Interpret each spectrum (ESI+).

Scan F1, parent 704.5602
563.5339|5.2
392.2906|21.0 C20H43NO4P+
313.2725|100.0 C19H37O3+
307.2979|4.1
95.0853|4.6 C7H11+
ID: [M+H]+ of PE O-34:1, C39H78NO7P; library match, given at the level the spectrum supports. Only the total of carbons and double bonds is known. Belongs to ether phosphatidylethanolamine.

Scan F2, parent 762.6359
762.6337|8.5 C43H89NO7P+ (precursor)
184.0728|100.0 C5H15NO4P+
ID: Ion formula C43H89NO7P+; adduct and structure open.

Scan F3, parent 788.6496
184.0727|100.0 C5H15NO4P+
ID: C45H91NO7P+; most likely C45H90NO7P as [M+H]+. No structure assigned. Likely class: Glycerophospholipids.

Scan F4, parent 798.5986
657.5797|35.9 C43H77O4+
339.2877|4.4 C21H39O3+
184.0726|100.0 C5H15NO4P+
ID: Ion formula C45H85NO8P+; adduct and structure open. Likely class: Glycerophospholipids.

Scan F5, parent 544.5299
509.4913|43.4 C33H65O3+ loss of H2O + NH3
313.2716|18.4
285.2415|100.0 C17H33O3+
85.1008|13.0 C6H13+
75.0438|7.1 C3H7O2+
71.0854|13.2 C5H11+
57.0701|15.7 C4H9+
57.0337|6.6 C3H5O+
ID: Ion formula C33H70NO4+; adduct and structure open. Likely class: Glycerolipids.

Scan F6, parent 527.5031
509.4888|22.1
392.6501|8.9
313.2710|16.6
285.2415|100.0 C17H33O3+
280.1490|10.3
85.1009|15.6 C6H13+
76.9135|8.2
71.0854|16.5 C5H11+
57.0700|21.4 C4H9+
57.0336|14.4 C3H5O+
ID: Ion formula C33H67O4+; adduct and structure open.

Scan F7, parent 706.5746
565.5532|100.0 C37H73O3+
85.1009|18.1 C6H13+
71.0855|20.4 C5H11+
57.0701|18.7 C4H9+
57.0336|12.8 C3H5O+
ID: Ion formula C39H81NO7P+; adduct and structure open. Likely class: Glycerophospholipids.

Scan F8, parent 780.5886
639.5630|9.0
516.5763|5.1
460.7444|5.6
420.3217|42.1 C22H47NO4P+
361.2724|100.0 C23H37O3+
335.3295|8.3 C23H43O+
269.2249|13.0 C20H29+
203.1790|10.0 C15H23+
190.0071|4.9
135.1171|5.1 C10H15+
133.1007|4.9 C10H13+
131.0853|4.3 C10H11+
129.0536|4.3 C6H9O3+
121.1012|8.1 C9H13+
109.1004|4.5 C8H13+
95.0852|5.8 C7H11+
93.0698|6.8 C7H9+
81.0698|6.5 C6H9+
79.0539|4.0 C6H7+
67.0543|6.5 C5H7+
ID: C45H83NO7P+; most likely C45H82NO7P as [M+H]+. No structure assigned. Likely class: Glycerophospholipids.

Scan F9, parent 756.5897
615.5676|14.1 C41H75O3+
418.3056|21.6 C22H45NO4P+
390.2763|9.5
367.3196|61.6 C23H43O3+
339.2876|100.0 C21H39O3+
109.1009|7.4 C8H13+
97.1013|5.1 C7H13+
95.0852|6.9 C7H11+
81.0698|5.3 C6H9+
71.0853|5.3 C5H11+
ID: [M+H]+ of PE O-38:3, C43H82NO7P.

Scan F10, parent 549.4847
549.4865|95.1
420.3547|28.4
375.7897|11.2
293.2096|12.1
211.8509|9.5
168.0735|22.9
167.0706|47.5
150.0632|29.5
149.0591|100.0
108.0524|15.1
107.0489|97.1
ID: Not annotated.

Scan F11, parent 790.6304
790.6288|5.5 C44H89NO8P+ (precursor)
184.0728|100.0 C5H15NO4P+
ID: Ion formula C44H89NO8P+; adduct and structure open.

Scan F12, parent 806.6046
762.6373|10.2
665.5816|8.5
541.4461|7.9
523.1036|8.5
454.2863|9.5
420.3206|13.7 C22H47NO4P+
387.2877|100.0 C25H39O3+
361.2722|15.6 C23H37O3+
244.1056|7.4
184.0724|37.7 C5H15NO4P+
121.1012|7.8 C9H13+
71.0855|6.6 C5H11+
69.0335|7.5 C4H5O+
ID: Ion formula C47H85NO7P+; adduct and structure open. Likely class: Glycerophospholipids.

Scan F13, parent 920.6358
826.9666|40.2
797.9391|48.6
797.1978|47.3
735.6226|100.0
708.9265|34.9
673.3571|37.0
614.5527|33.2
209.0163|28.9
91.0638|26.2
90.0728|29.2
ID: phosphatidylserine; PS 46:6; C52H90NO10P; [M+H]+. Only the total of carbons and double bonds is known.

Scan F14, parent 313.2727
313.2724|100.0 C19H37O3+ (precursor)
257.2469|5.6 C16H33O2+ loss of C3H4O
239.2395|4.8
197.1438|4.7
95.0854|5.4 C7H11+
78.9707|5.0
71.0854|12.9 C5H11+
57.0700|7.8 C4H9+
50.9571|4.0
ID: Ion formula C19H37O3+; adduct and structure open. May be an in-source fragment.

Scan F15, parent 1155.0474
551.5018|56.1
313.2726|100.0 C19H37O3+
ID: Tentative composition C70H140NO10+.

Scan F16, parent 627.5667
547.8567|5.3
449.8214|4.9
379.2549|4.2
348.7964|5.3
234.8434|4.3
211.8069|4.9
127.1669|4.2
59.0605|100.0 C2H7N2+
ID: Ion formula C37H75N2O5+; adduct and structure open. This ion alone may not settle the call.

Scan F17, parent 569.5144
551.5018|59.7 C35H67O4+ loss of H2O
534.9919|7.9
477.7338|9.2
313.2716|100.0 C19H37O3+
239.2355|8.8 C16H31O+
233.8593|7.6
146.9483|7.6
122.1164|8.0
96.8672|6.6
95.0856|7.3 C7H11+
72.9992|5.8
60.0820|5.5
57.0700|7.2 C4H9+
ID: Tentative composition C35H69O5+.

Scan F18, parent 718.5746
623.9777|7.8
605.5466|35.2 C39H73O4+
394.7394|7.5
328.2914|13.6
306.1440|8.0
184.0727|100.0 C5H15NO4P+
142.0544|6.7
135.1015|7.9 C6H15O3+
63.9846|5.9
55.0337|5.8
ID: ether phosphatidylcholine; PC O-32:1; C40H80NO7P; [M+H]+. Only the total of carbons and double bonds is known.

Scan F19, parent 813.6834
184.0728|100.0 C5H15NO4P+
ID: [M+H]+ of SM 42:2;O2, C47H93N2O6P.

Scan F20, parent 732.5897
591.5688|100.0 C39H75O3+
340.2913|5.9
184.0725|8.9 C5H15NO4P+
85.1009|21.2 C6H13+
71.0854|24.5 C5H11+
57.0701|18.2 C4H9+
57.0336|12.3 C3H5O+
ID: Ion formula C41H83NO7P+; adduct and structure open. Likely class: Glycerophospholipids.

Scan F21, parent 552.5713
552.5700|43.3 C36H74NO2+ (precursor)
534.5573|95.6 C36H72NO+ loss of H2O
455.0809|19.7
411.0742|27.2
286.3098|36.6 C18H40NO+
268.2982|100.0 C18H38N+
194.8665|20.5
96.9731|17.8
67.9000|16.9
ID: C36H74NO2+; most likely C36H73NO2 as [M+H]+. No structure assigned.
Structure candidates for C36H73NO2 [M+H]+, most likely first: N-[(2S,3R)-3-hydroxyoctadecan-2-yl]octadecanamide, CCCCCCCCCCCCCCCCCC(=O)NC(C)C(O)CCCCCCCCCCCCCCC, p=0.30 | N-(12-hydroxyoctadecyl)octadecanamide, CCCCCCCCCCCCCCCCCC(=O)NCCCCCCCCCCCC(O)CCCCCC, p=0.04 | other, p=0.66

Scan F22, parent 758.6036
696.7995|32.1
617.5840|100.0 C41H77O3+
584.9888|34.6
579.5199|34.5
524.5150|30.3
403.7731|31.1
378.0852|33.2
359.0242|31.3
210.9750|37.3
184.0726|64.0 C5H15NO4P+
119.0496|25.6 C8H7O+
85.1011|32.1 C6H13+
72.0543|26.4
ID: Formula only (level 4): ion C43H85NO7P+; adduct uncertain.

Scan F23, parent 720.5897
649.3360|12.7
605.5485|46.3 C39H73O4+
579.5658|70.1
184.0728|100.0 C5H15NO4P+
95.8671|9.1
71.0854|10.3 C5H11+
58.8904|8.4
57.0700|11.2 C4H9+
56.0644|7.3
ID: Ion formula C40H83NO7P+; adduct and structure open. Likely class: Glycerophospholipids.

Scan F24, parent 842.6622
842.6531|7.6 C48H93NO8P+ (precursor)
184.0727|100.0 C5H15NO4P+
ID: [M+H]+ of PC 40:2, C48H92NO8P (rule-based lipid annotation).

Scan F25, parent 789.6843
184.0727|100.0 C5H15NO4P+
ID: [M+H]+ of SM 40:0;O2, C45H93N2O6P.

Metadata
Source: Homo sapiens
Mass spectrometer: Thermo Q Exactive Orbitrap
Preparation in this study: Monophasic extraction of cell plates with butanol-methanol 1:1; reversed-phase Acquity CSH C18 (100 x 2.1 mm, 1.7 um) on Q Exactive Orbitrap, positive mode.
Run details: extract: butanol-methanol 1:1; strain: CWR22res; genotype: empty vector control; material: prostate cancer cells; chromatography: Reversed phase; Acquity CSH C18 (100 x 2.1mm, 1.7um)
Project: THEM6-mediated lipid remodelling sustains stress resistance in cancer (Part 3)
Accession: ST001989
